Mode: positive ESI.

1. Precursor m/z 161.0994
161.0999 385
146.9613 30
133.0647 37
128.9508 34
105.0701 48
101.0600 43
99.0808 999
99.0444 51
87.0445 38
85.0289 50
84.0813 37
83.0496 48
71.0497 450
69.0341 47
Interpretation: Composition C8H17OS+; not identified further. tR 1.1 min.
Ranked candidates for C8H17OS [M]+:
CCCC(=O)CC[S+](C)C (in silico), p=0.06
CC(=O)CCCC[S+](C)C (in silico), p=0.04
CC(C)C(=O)CC[S+](C)C (in silico), p=0.03
not listed, p=0.87
Assigned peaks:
m/z 69.0341 C4H5O+ loss of C4H12S
m/z 71.0497 C4H7O+ loss of C4H10S
m/z 83.0496 C5H7O+ loss of C3H10S
m/z 99.0808 C6H11O+ loss of C2H6S
m/z 161.0999 C8H17OS+ (precursor)

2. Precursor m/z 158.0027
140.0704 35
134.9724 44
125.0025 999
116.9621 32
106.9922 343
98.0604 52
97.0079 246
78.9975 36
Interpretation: No annotation. tR 1.3 min.

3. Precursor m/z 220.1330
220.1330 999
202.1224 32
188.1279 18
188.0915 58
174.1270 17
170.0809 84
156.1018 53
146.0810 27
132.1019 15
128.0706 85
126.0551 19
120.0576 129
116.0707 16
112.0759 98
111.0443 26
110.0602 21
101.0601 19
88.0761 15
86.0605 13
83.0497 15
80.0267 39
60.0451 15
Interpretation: Composition C13H18NO2+; not identified further. tR 1.4 min.
Assigned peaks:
m/z 60.0451 C2H6NO+
m/z 80.0267 C5H4O+•
m/z 83.0497 C5H7O+
m/z 86.0605 C4H8NO+
m/z 88.0761 C4H10NO+
m/z 101.0601 C5H9O2+
m/z 110.0602 C6H8NO+
m/z 111.0443 C6H7O2+
m/z 112.0759 C6H10NO+
m/z 116.0707 C5H10NO2+
m/z 120.0576 C8H8O+•
m/z 126.0551 C6H8NO2+ loss of C7H10
m/z 128.0706 C6H10NO2+ loss of C7H8
m/z 132.1019 C6H14NO2+ loss of C7H4
m/z 156.1018 C8H14NO2+ loss of C5H4
m/z 202.1224 C13H16NO+ loss of H2O
m/z 220.1330 C13H18NO2+ (precursor)

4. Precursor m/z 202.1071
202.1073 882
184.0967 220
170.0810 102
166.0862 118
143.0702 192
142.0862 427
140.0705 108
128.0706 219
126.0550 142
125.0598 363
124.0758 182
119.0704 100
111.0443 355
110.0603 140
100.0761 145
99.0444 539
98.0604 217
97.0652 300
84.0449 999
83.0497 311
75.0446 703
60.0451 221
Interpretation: Unassigned. tR 1.4 min.

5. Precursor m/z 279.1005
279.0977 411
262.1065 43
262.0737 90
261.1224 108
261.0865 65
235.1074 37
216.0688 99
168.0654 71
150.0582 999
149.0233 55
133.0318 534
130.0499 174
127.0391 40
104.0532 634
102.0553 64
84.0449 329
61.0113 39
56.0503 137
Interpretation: gamma-Glutamylmethionine, C10H18N2O5S, [M+H]+, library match (level 2). SMILES CSCCC(NC(=O)CCC(N)C(=O)O)C(=O)O A positional isomer or stereoisomer could give the same spectrum. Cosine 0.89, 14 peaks. tR 1.4 min.
Assigned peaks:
m/z 56.0503 C3H6N+
m/z 61.0113 C2H5S+
m/z 84.0449 C4H6NO+
m/z 102.0553 C4H8NO2+
m/z 104.0532 C4H10NS+
m/z 130.0499 C5H8NO3+
m/z 133.0318 C5H9O2S+
m/z 150.0582 C5H12NO2S+
m/z 168.0654 C8H10NO3+
m/z 216.0688 C9H14NO3S+ loss of CH5NO2

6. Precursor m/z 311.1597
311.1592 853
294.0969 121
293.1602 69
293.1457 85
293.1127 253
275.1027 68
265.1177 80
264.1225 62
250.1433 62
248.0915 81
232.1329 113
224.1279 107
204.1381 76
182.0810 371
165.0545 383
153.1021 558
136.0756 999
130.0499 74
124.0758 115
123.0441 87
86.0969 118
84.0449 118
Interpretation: Composition C15H23N2O5+; not identified further. Class: Carboxylic acids and derivatives. tR 1.5 min.
Assigned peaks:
m/z 84.0449 C4H6NO+
m/z 86.0969 C5H12N+
m/z 123.0441 C7H7O2+
m/z 124.0758 C7H10NO+
m/z 130.0499 C5H8NO3+
m/z 136.0756 C8H10NO+
m/z 153.1021 C8H13N2O+
m/z 165.0545 C9H9O3+
m/z 182.0810 C9H12NO3+
m/z 204.1381 C13H18NO+
m/z 224.1279 C12H18NO3+ loss of C3H5NO2
m/z 232.1329 C14H18NO2+ loss of CH5NO3
m/z 248.0915 C13H14NO4+ loss of C2H9NO
m/z 250.1433 C14H20NO3+ loss of CH3NO2
m/z 311.1592 C15H23N2O5+ (precursor)

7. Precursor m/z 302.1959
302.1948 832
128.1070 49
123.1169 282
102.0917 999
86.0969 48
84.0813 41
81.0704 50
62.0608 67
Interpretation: Not annotated. tR 1.7 min.

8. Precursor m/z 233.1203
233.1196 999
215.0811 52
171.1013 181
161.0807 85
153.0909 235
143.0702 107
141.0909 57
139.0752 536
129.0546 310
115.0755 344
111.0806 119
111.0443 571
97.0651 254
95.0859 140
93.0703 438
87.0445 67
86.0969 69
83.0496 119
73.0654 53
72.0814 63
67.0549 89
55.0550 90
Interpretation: The ion is best explained as C11H21O3S+. tR 2.0 min.
Assigned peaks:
m/z 55.0550 C4H7+
m/z 67.0549 C5H7+
m/z 73.0654 C4H9O+
m/z 83.0496 C5H7O+
m/z 87.0445 C4H7O2+
m/z 93.0703 C7H9+
m/z 95.0859 C7H11+
m/z 97.0651 C6H9O+
m/z 111.0443 C6H7O2+
m/z 111.0806 C7H11O+
m/z 115.0755 C6H11O2+
m/z 129.0546 C6H9O3+
m/z 139.0752 C8H11O2+ loss of C3H10OS
m/z 141.0909 C8H13O2+ loss of C3H8OS
m/z 143.0702 C7H11O3+ loss of C4H10S
m/z 153.0909 C9H13O2+ loss of C2H8OS
m/z 171.1013 C9H15O3+ loss of C2H6S
m/z 233.1196 C11H21O3S+ (precursor)

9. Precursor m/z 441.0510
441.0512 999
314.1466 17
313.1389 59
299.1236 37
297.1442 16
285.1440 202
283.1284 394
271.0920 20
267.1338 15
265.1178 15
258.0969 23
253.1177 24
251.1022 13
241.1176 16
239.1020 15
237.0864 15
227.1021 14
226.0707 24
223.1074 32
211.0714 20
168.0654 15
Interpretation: Not annotated. tR 2.0 min.

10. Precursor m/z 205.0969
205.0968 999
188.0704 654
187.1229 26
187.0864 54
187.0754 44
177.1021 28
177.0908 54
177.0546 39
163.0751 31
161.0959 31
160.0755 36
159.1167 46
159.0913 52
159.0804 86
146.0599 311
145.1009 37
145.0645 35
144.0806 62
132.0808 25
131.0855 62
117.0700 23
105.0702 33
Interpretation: Likely formula C11H12N2O2 ([M+H]+, ion C11H13N2O2+). tR 2.2 min.
Ranked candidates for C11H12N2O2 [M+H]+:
Tryptophan, NC(Cc1c[nH]c2ccccc12)C(=O)O, p=0.30
2-(1H-indol-3-ylmethylamino)acetic acid, O=C(O)CNCc1c[nH]c2ccccc12, p=0.08
not listed, p=0.62
Assigned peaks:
m/z 105.0702 C8H9+
m/z 131.0855 C10H11+ loss of CH2N2O2
m/z 144.0806 C10H10N+ loss of CH3NO2
m/z 145.0645 C10H9O+ loss of CH4N2O
m/z 146.0599 C9H8NO+ loss of C2H5NO
m/z 159.0913 C10H11N2+ loss of CH2O2
m/z 160.0755 C10H10NO+ loss of CH3NO
m/z 163.0751 C10H11O2+ loss of CH2N2
m/z 177.1021 C10H13N2O+ loss of CO
m/z 187.0864 C11H11N2O+ loss of H2O
m/z 188.0704 C11H10NO2+ loss of NH3
m/z 205.0968 C11H13N2O2+ (precursor)

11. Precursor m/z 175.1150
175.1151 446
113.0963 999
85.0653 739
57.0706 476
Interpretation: Composition C9H19OS+; not identified further. tR 2.2 min.
Ranked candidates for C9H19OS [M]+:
CCCCC(=O)CC[S+](C)C (in silico), p=0.12
CC(C)CC(=O)CC[S+](C)C (in silico), p=0.07
not listed, p=0.81
Assigned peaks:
m/z 57.0706 C4H9+
m/z 85.0653 C5H9O+ loss of C4H10S
m/z 113.0963 C7H13O+ loss of C2H6S
m/z 175.1151 C9H19OS+ (precursor)

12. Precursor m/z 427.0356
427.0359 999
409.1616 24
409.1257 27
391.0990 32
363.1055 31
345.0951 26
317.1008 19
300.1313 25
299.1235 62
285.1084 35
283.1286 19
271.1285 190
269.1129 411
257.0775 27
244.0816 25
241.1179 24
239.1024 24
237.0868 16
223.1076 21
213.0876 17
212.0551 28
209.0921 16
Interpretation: No confident match or formula. tR 2.2 min.

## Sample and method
Source given for the study: environmental samples
Preparation in this study: PPL solid-phase extraction of DOM; reversed-phase LC-MS/MS, mostly positive mode, on Orbitrap instruments (Q Exactive, Q Exactive HF, LTQ Orbitrap Elite, ID-X).
Sample: extract: PPL solid-phase extraction; material: algae extract 45% in marine DOM; method: laboratory 9
Project: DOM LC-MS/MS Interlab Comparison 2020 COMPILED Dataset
